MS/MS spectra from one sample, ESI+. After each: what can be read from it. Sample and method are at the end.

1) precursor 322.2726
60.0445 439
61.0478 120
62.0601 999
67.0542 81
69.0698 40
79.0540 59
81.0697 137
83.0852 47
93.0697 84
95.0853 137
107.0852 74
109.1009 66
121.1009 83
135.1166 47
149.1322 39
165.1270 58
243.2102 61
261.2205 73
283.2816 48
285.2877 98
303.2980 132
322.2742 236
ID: Lipid: NAE 18:3 (C20H35NO2, [M+H]+). Retention 355 s.
Annotated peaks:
  322.2742: C20H36NO2+ (precursor)
  261.2205: C18H29O+ loss of C2H7NO
  243.2102: C18H27+ loss of C2H9NO2
  165.1270: C11H17O+ loss of C9H19NO
  135.1166: C10H15+ loss of C10H21NO2
  109.1009: C8H13+
  107.0852: C8H11+
  95.0853: C7H11+
  93.0697: C7H9+
  83.0852: C6H11+
  81.0697: C6H9+
  79.0540: C6H7+
  69.0698: C5H9+
  67.0542: C5H7+
  62.0601: C2H8NO+
  60.0445: C2H6NO+

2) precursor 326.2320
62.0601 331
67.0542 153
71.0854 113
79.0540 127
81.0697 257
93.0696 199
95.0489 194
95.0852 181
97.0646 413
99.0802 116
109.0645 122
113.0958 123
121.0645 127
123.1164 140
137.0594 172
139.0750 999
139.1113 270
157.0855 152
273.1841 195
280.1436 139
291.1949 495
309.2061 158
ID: The ion is C18H32NO4+. Retention 355 s.
Annotated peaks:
  309.2061: C18H29O4+ loss of NH3
  291.1949: C18H27O3+ loss of H2O + NH3
  273.1841: C18H25O2+ loss of 2 H2O + NH3
  157.0855: C8H13O3+ loss of C10H19NO
  139.1113: C9H15O+ loss of C9H17NO3
  139.0750: C8H11O2+ loss of C10H21NO2
  137.0594: C8H9O2+ loss of C10H23NO2
  123.1164: C9H15+
  121.0645: C8H9O+
  113.0958: C7H13O+
  109.0645: C7H9O+
  99.0802: C6H11O+
  97.0646: C6H9O+
  95.0852: C7H11+
  95.0489: C6H7O+
  93.0696: C7H9+
  81.0697: C6H9+
  79.0540: C6H7+
  71.0854: C5H11+
  67.0542: C5H7+

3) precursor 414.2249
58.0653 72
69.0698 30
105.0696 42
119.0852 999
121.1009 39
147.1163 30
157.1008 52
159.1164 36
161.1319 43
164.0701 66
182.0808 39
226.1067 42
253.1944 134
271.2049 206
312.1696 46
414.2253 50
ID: The ion is C24H32NO5+. Retention 356 s.
Annotated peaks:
  414.2253: C24H32NO5+ (precursor)
  271.2049: C19H27O+ loss of C5H5NO4
  253.1944: C19H25+ loss of C5H7NO5
  226.1067: C11H16NO4+ loss of C13H16O
  164.0701: C9H10NO2+
  161.1319: C12H17+
  157.1008: C12H13+
  119.0852: C9H11+
  105.0696: C8H9+
  58.0653: C3H8N+

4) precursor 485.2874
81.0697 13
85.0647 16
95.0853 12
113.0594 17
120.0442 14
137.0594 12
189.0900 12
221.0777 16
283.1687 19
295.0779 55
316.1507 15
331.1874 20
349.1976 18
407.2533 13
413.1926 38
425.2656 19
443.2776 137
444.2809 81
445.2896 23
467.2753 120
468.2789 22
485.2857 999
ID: C27H42NaO6+; most likely C27H42O6 as [M+Na]+. No structure assigned. Retention 357 s.
Annotated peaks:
  485.2857: C27H42NaO6+ (precursor)
  467.2753: C27H40NaO5+ loss of H2O
  443.2776: C27H39O5+ loss of H3NaO
  425.2656: C25H38NaO4+ loss of C2H4O2
  413.1926: C22H30NaO6+ loss of C5H12
  349.1976: C18H30NaO5+ loss of C9H12O
  331.1874: C18H28NaO4+ loss of C9H14O2
  283.1687: C19H23O2+
  221.0777: C10H14NaO4+
  189.0900: C12H13O2+
  137.0594: C8H9O2+
  113.0594: C6H9O2+
  95.0853: C7H11+
  85.0647: C5H9O+
  81.0697: C6H9+

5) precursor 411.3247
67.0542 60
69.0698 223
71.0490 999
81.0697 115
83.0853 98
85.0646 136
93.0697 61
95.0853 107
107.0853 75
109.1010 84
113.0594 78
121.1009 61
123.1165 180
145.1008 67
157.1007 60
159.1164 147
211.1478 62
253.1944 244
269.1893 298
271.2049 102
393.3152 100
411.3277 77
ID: The ion is C28H43O2+. Retention 357 s.
Annotated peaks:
  411.3277: C28H43O2+ (precursor)
  393.3152: C28H41O+ loss of H2O
  271.2049: C19H27O+ loss of C9H16O
  269.1893: C19H25O+ loss of C9H18O
  253.1944: C19H25+ loss of C9H18O2
  211.1478: C16H19+
  159.1164: C12H15+
  157.1007: C12H13+
  145.1008: C11H13+
  123.1165: C9H15+
  113.0594: C6H9O2+
  109.1010: C8H13+
  107.0853: C8H11+
  95.0853: C7H11+
  93.0697: C7H9+
  85.0646: C5H9O+
  83.0853: C6H11+
  81.0697: C6H9+
  71.0490: C4H7O+
  69.0698: C5H9+
  67.0542: C5H7+

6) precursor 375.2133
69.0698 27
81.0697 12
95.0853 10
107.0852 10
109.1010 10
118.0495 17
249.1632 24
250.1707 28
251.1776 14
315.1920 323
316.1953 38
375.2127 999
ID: C20H32NaO5+; most likely C20H32O5 as [M+Na]+. No structure assigned. Retention 358 s.
Annotated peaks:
  375.2127: C20H32NaO5+ (precursor)
  315.1920: C18H28NaO3+ loss of C2H4O2
  249.1632: C19H21+ loss of CH11NaO5
  69.0698: C5H9+
Possible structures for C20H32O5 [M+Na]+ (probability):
  CC(=O)OC1CCC2C3C(O)CC4CC(O)OCC4(C)C3CCC12C (16%)
  CC(=O)OC1C(O)C2C(C)(C)CCCC2(C)C2C(=O)CC(C)OC12C (7%)
  none of these (77%)

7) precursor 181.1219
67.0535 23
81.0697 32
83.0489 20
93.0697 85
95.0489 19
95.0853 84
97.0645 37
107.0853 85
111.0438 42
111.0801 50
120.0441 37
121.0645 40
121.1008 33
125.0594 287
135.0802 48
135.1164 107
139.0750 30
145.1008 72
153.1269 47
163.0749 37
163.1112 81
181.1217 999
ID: C11H17O2+; most likely C11H16O2 as [M+H]+. No structure assigned. Retention 359 s.
Annotated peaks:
  181.1217: C11H17O2+ (precursor)
  163.1112: C11H15O+ loss of H2O
  153.1269: C10H17O+ loss of CO
  145.1008: C11H13+ loss of 2 H2O
  139.0750: C8H11O2+ loss of C3H6
  135.1164: C10H15+ loss of CH2O2
  135.0802: C9H11O+ loss of C2H6O
  125.0594: C7H9O2+ loss of C4H8
  121.0645: C8H9O+ loss of C3H8O
  111.0801: C7H11O+ loss of C4H6O
  111.0438: C6H7O2+ loss of C5H10
  107.0853: C8H11+ loss of C3H6O2
  97.0645: C6H9O+ loss of C5H8O
  95.0853: C7H11+ loss of C4H6O2
  95.0489: C6H7O+ loss of C5H10O
  93.0697: C7H9+ loss of C4H8O2
  83.0489: C5H7O+ loss of C6H10O
  81.0697: C6H9+ loss of C5H8O2
  67.0535: C5H7+ loss of C6H10O2

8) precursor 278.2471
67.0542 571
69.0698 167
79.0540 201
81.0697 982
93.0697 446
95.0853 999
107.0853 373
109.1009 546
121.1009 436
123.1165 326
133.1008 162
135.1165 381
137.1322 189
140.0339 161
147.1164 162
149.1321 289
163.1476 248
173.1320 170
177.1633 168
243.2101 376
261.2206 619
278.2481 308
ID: The ion is C18H32NO+. Retention 360 s.
Annotated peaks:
  278.2481: C18H32NO+ (precursor)
  261.2206: C18H29O+ loss of NH3
  243.2101: C18H27+ loss of H2O + NH3
  177.1633: C13H21+ loss of C5H11NO
  163.1476: C12H19+ loss of C6H13NO
  149.1321: C11H17+ loss of C7H15NO
  147.1164: C11H15+ loss of C7H17NO
  137.1322: C10H17+ loss of C8H15NO
  135.1165: C10H15+ loss of C8H17NO
  123.1165: C9H15+ loss of C9H17NO
  109.1009: C8H13+ loss of C10H19NO
  107.0853: C8H11+ loss of C10H21NO
  95.0853: C7H11+ loss of C11H21NO
  93.0697: C7H9+ loss of C11H23NO
  81.0697: C6H9+ loss of C12H23NO
  79.0540: C6H7+ loss of C12H25NO
  69.0698: C5H9+
  67.0542: C5H7+

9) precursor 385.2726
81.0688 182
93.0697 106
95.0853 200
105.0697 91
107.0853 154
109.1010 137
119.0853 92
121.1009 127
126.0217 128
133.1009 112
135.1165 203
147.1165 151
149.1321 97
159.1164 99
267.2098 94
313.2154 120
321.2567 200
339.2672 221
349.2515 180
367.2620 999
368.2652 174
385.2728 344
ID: The ion is C25H37O3+. Retention 360 s.
Annotated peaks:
  385.2728: C25H37O3+ (precursor)
  367.2620: C25H35O2+ loss of H2O
  349.2515: C25H33O+ loss of 2 H2O
  339.2672: C24H35O+ loss of CH2O2
  321.2567: C24H33+ loss of CH2O2 + H2O
  313.2154: C21H29O2+ loss of C4H8O
  267.2098: C20H27+ loss of C5H10O3
  159.1164: C12H15+
  149.1321: C11H17+
  147.1165: C11H15+
  135.1165: C10H15+
  119.0853: C9H11+
  109.1010: C8H13+
  107.0853: C8H11+
  105.0697: C8H9+
  95.0853: C7H11+
  93.0697: C7H9+
  81.0688: C6H9+

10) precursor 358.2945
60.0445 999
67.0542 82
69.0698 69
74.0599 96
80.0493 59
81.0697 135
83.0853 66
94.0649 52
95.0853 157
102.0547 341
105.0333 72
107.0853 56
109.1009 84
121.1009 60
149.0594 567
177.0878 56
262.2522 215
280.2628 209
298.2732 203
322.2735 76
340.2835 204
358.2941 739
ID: The ion is C20H40NO4+. Retention 360 s.
Annotated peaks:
  358.2941: C20H40NO4+ (precursor)
  340.2835: C20H38NO3+ loss of H2O
  322.2735: C20H36NO2+ loss of 2 H2O
  298.2732: C18H36NO2+ loss of C2H4O2
  280.2628: C18H34NO+ loss of C2H6O3
  262.2522: C18H32N+ loss of C2H8O4
  149.0594: C9H9O2+
  109.1009: C8H13+
  107.0853: C8H11+
  105.0333: C7H5O+
  102.0547: C4H8NO2+
  95.0853: C7H11+
  94.0649: C6H8N+
  83.0853: C6H11+
  81.0697: C6H9+
  80.0493: C5H6N+
  74.0599: C3H8NO+
  69.0698: C5H9+
  67.0542: C5H7+
  60.0445: C2H6NO+

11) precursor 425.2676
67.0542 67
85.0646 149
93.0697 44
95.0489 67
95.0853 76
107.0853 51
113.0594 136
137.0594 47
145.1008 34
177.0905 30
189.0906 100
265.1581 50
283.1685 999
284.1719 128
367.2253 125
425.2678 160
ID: The ion is C27H37O4+. This ion alone may not settle the call. Retention 361 s.
Annotated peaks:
  425.2678: C27H37O4+ (precursor)
  367.2253: C24H31O3+ loss of C3H6O
  283.1685: C19H23O2+ loss of C8H14O2
  265.1581: C19H21O+ loss of C8H16O3
  189.0906: C12H13O2+
  137.0594: C8H9O2+
  113.0594: C6H9O2+
  107.0853: C8H11+
  95.0853: C7H11+
  95.0489: C6H7O+
  93.0697: C7H9+
  85.0646: C5H9O+
  67.0542: C5H7+

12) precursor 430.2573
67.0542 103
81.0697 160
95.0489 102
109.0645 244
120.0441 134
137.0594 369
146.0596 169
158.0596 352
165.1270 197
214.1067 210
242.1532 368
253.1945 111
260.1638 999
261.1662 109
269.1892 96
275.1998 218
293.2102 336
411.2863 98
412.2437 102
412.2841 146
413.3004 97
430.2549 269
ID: The ion is C25H36NO5+. Retention 362 s.
Annotated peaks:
  430.2549: C25H36NO5+ (precursor)
  293.2102: C18H29O3+ loss of C7H7NO2
  275.1998: C18H27O2+ loss of C7H9NO3
  269.1892: C19H25O+ loss of C6H11NO4
  260.1638: C16H22NO2+ loss of C9H14O3
  253.1945: C19H25+ loss of C6H11NO5
  242.1532: C16H20NO+ loss of C9H16O4
  214.1067: C10H16NO4+
  165.1270: C11H17O+
  158.0596: C10H8NO+
  146.0596: C9H8NO+
  137.0594: C8H9O2+
  120.0441: C7H6NO+
  109.0645: C7H9O+
  95.0489: C6H7O+
  81.0697: C6H9+
  67.0542: C5H7+

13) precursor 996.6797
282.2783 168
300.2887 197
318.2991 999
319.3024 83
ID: No confident match or formula. Retention 363 s.

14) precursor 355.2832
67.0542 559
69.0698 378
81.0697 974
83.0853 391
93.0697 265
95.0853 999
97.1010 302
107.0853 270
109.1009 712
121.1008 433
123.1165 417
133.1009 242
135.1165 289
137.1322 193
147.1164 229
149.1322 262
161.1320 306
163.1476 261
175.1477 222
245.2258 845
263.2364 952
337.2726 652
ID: The ion is C21H39O4+. Retention 363 s.
Annotated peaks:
  337.2726: C21H37O3+ loss of H2O
  263.2364: C18H31O+ loss of C3H8O3
  245.2258: C18H29+ loss of C3H10O4
  175.1477: C13H19+ loss of C8H20O4
  163.1476: C12H19+ loss of C9H20O4
  161.1320: C12H17+ loss of C9H22O4
  149.1322: C11H17+
  147.1164: C11H15+
  137.1322: C10H17+
  135.1165: C10H15+
  123.1165: C9H15+
  109.1009: C8H13+
  107.0853: C8H11+
  97.1010: C7H13+
  95.0853: C7H11+
  93.0697: C7H9+
  83.0853: C6H11+
  81.0697: C6H9+
  69.0698: C5H9+
  67.0542: C5H7+

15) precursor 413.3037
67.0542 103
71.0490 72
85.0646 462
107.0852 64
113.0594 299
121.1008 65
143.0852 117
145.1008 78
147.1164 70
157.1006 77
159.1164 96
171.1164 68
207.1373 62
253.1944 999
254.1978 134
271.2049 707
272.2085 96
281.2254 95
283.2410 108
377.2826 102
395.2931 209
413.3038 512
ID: The ion is C27H41O3+. Retention 364 s.
Annotated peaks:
  413.3038: C27H41O3+ (precursor)
  395.2931: C27H39O2+ loss of H2O
  377.2826: C27H37O+ loss of 2 H2O
  283.2410: C21H31+ loss of C6H10O3
  281.2254: C21H29+ loss of C6H12O3
  271.2049: C19H27O+ loss of C8H14O2
  253.1944: C19H25+ loss of C8H16O3
  207.1373: C13H19O2+
  171.1164: C13H15+
  159.1164: C12H15+
  157.1006: C12H13+
  147.1164: C11H15+
  145.1008: C11H13+
  143.0852: C11H11+
  113.0594: C6H9O2+
  107.0852: C8H11+
  85.0646: C5H9O+
  71.0490: C4H7O+
  67.0542: C5H7+

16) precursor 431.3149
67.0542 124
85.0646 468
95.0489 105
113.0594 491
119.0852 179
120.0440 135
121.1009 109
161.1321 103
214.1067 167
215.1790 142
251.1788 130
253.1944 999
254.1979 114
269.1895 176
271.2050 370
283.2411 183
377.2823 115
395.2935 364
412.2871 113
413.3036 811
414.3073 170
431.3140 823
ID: Best ion formula, uncertain: C27H43O4+. Likely class: Steroids and steroid derivatives. Retention 364 s.
Annotated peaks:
  431.3140: C27H43O4+ (precursor)
  413.3036: C27H41O3+ loss of H2O
  395.2935: C27H39O2+ loss of 2 H2O
  377.2823: C27H37O+ loss of 3 H2O
  283.2411: C21H31+ loss of C6H12O4
  271.2050: C19H27O+ loss of C8H16O3
  269.1895: C19H25O+ loss of C8H18O3
  253.1944: C19H25+ loss of C8H18O4
  215.1790: C16H23+
  161.1321: C12H17+
  119.0852: C9H11+
  113.0594: C6H9O2+
  95.0489: C6H7O+
  85.0646: C5H9O+
  67.0542: C5H7+

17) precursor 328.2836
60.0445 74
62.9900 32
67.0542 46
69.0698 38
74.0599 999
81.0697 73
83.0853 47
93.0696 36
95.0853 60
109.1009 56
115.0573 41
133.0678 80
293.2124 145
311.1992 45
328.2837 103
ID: The ion is C19H38NO3+. Retention 364 s.
Annotated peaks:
  328.2837: C19H38NO3+ (precursor)
  109.1009: C8H13+
  95.0853: C7H11+
  83.0853: C6H11+
  81.0697: C6H9+
  74.0599: C3H8NO+
  67.0542: C5H7+
  60.0445: C2H6NO+

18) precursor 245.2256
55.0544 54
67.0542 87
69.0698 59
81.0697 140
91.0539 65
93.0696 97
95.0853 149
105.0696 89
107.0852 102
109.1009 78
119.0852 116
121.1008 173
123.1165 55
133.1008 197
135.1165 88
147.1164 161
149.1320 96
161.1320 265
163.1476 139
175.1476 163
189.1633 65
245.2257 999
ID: The ion is C18H29+. Retention 365 s.
Annotated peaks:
  245.2257: C18H29+ (precursor)
  189.1633: C14H21+ loss of C4H8
  175.1476: C13H19+ loss of C5H10
  163.1476: C12H19+ loss of C6H10
  161.1320: C12H17+ loss of C6H12
  149.1320: C11H17+ loss of C7H12
  147.1164: C11H15+ loss of C7H14
  135.1165: C10H15+ loss of C8H14
  123.1165: C9H15+ loss of C9H14
  119.0852: C9H11+ loss of C9H18
  109.1009: C8H13+ loss of C10H16
  107.0852: C8H11+ loss of C10H18
  105.0696: C8H9+ loss of C10H20
  95.0853: C7H11+ loss of C11H18
  93.0696: C7H9+ loss of C11H20
  91.0539: C7H7+ loss of C11H22
  81.0697: C6H9+ loss of C12H20
  69.0698: C5H9+ loss of C13H20
  67.0542: C5H7+ loss of C13H22
  55.0544: C4H7+ loss of C14H22

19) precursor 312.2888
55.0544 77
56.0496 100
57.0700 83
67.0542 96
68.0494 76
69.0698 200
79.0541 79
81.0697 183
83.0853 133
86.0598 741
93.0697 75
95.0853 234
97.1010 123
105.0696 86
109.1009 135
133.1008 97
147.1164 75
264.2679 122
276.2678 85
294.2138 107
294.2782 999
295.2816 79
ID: The ion is C19H38NO2+. Retention 365 s.
Annotated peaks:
  294.2782: C19H36NO+ loss of H2O
  276.2678: C19H34N+ loss of 2 H2O
  264.2679: C18H34N+ loss of CH4O2
  147.1164: C11H15+ loss of C8H23NO2
  109.1009: C8H13+
  105.0696: C8H9+
  97.1010: C7H13+
  95.0853: C7H11+
  93.0697: C7H9+
  86.0598: C4H8NO+
  83.0853: C6H11+
  81.0697: C6H9+
  79.0541: C6H7+
  69.0698: C5H9+
  68.0494: C4H6N+
  67.0542: C5H7+
  57.0700: C4H9+
  56.0496: C3H6N+
  55.0544: C4H7+

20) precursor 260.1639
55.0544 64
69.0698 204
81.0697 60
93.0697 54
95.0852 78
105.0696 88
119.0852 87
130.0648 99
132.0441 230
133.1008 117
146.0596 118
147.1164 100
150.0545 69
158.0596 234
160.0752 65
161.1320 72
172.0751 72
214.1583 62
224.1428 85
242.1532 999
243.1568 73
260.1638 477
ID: The ion is C16H22NO2+. Retention 366 s.
Annotated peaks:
  260.1638: C16H22NO2+ (precursor)
  242.1532: C16H20NO+ loss of H2O
  224.1428: C16H18N+ loss of 2 H2O
  214.1583: C15H20N+ loss of CH2O2
  172.0751: C11H10NO+ loss of C5H12O
  161.1320: C12H17+ loss of C4H5NO2
  160.0752: C10H10NO+ loss of C6H12O
  158.0596: C10H8NO+ loss of C6H14O
  150.0545: C8H8NO2+ loss of C8H14
  147.1164: C11H15+ loss of C5H7NO2
  146.0596: C9H8NO+ loss of C7H14O
  132.0441: C8H6NO+ loss of C8H16O
  130.0648: C9H8N+ loss of C7H14O2
  119.0852: C9H11+ loss of C7H11NO2
  105.0696: C8H9+ loss of C8H13NO2
  95.0852: C7H11+ loss of C9H11NO2
  93.0697: C7H9+ loss of C9H13NO2
  81.0697: C6H9+ loss of C10H13NO2
  69.0698: C5H9+ loss of C11H13NO2
  55.0544: C4H7+

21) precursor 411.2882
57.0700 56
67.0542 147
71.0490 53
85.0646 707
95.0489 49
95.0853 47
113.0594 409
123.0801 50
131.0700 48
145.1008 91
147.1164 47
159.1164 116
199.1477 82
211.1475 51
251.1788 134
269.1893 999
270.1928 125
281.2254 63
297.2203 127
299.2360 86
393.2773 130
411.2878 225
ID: The ion is C27H39O3+. Retention 366 s.
Annotated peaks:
  411.2878: C27H39O3+ (precursor)
  393.2773: C27H37O2+ loss of H2O
  299.2360: C21H31O+ loss of C6H8O2
  297.2203: C21H29O+ loss of C6H10O2
  281.2254: C21H29+ loss of C6H10O3
  269.1893: C19H25O+ loss of C8H14O2
  251.1788: C19H23+ loss of C8H16O3
  211.1475: C16H19+
  199.1477: C15H19+
  159.1164: C12H15+
  147.1164: C11H15+
  145.1008: C11H13+
  131.0700: C6H11O3+
  123.0801: C8H11O+
  113.0594: C6H9O2+
  95.0853: C7H11+
  95.0489: C6H7O+
  85.0646: C5H9O+
  71.0490: C4H7O+
  67.0542: C5H7+
  57.0700: C4H9+

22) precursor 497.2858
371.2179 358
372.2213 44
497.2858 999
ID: C28H42NaO6+; most likely C28H42O6 as [M+Na]+. No structure assigned. Retention 367 s.
Annotated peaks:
  497.2858: C28H42NaO6+ (precursor)
  371.2179: C21H32NaO4+ loss of C7H10O2

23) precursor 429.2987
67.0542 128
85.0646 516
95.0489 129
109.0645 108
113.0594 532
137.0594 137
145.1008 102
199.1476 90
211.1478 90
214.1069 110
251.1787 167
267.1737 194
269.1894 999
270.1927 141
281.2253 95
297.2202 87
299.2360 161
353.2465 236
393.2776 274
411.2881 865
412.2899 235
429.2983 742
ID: The ion is C27H41O4+. Retention 367 s.
Annotated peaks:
  429.2983: C27H41O4+ (precursor)
  411.2881: C27H39O3+ loss of H2O
  393.2776: C27H37O2+ loss of 2 H2O
  353.2465: C24H33O2+ loss of C3H8O2
  299.2360: C21H31O+ loss of C6H10O3
  297.2202: C21H29O+ loss of C6H12O3
  281.2253: C21H29+ loss of C6H12O4
  269.1894: C19H25O+ loss of C8H16O3
  267.1737: C19H23O+ loss of C8H18O3
  251.1787: C19H23+ loss of C8H18O4
  211.1478: C16H19+
  199.1476: C15H19+
  145.1008: C11H13+
  137.0594: C8H9O2+
  113.0594: C6H9O2+
  109.0645: C7H9O+
  95.0489: C6H7O+
  85.0646: C5H9O+
  67.0542: C5H7+

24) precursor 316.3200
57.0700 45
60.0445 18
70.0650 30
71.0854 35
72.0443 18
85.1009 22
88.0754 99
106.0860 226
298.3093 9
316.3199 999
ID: The ion is C19H42NO2+. Retention 367 s.
Annotated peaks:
  316.3199: C19H42NO2+ (precursor)
  85.1009: C6H13+
  71.0854: C5H11+
  57.0700: C4H9+

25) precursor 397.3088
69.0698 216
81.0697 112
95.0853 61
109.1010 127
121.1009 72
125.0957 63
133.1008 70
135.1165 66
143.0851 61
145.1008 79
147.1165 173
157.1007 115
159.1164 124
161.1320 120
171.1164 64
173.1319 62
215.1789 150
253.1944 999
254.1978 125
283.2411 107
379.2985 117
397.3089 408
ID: The ion is C27H41O2+. Retention 368 s.
Annotated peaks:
  397.3089: C27H41O2+ (precursor)
  379.2985: C27H39O+ loss of H2O
  283.2411: C21H31+ loss of C6H10O2
  253.1944: C19H25+ loss of C8H16O2
  215.1789: C16H23+ loss of C11H18O2
  173.1319: C13H17+
  171.1164: C13H15+
  161.1320: C12H17+
  159.1164: C12H15+
  157.1007: C12H13+
  147.1165: C11H15+
  145.1008: C11H13+
  143.0851: C11H11+
  135.1165: C10H15+
  125.0957: C8H13O+
  109.1010: C8H13+
  95.0853: C7H11+
  81.0697: C6H9+
  69.0698: C5H9+

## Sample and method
Organism or sample type: Alternaria
Instrument: Q Exactive
Method: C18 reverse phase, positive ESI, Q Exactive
Time: 3 weeks
Material: fungal culture extract
Extract: ethyl acetate
Data set: Chemical and Genetic Fungal Diversity
Repository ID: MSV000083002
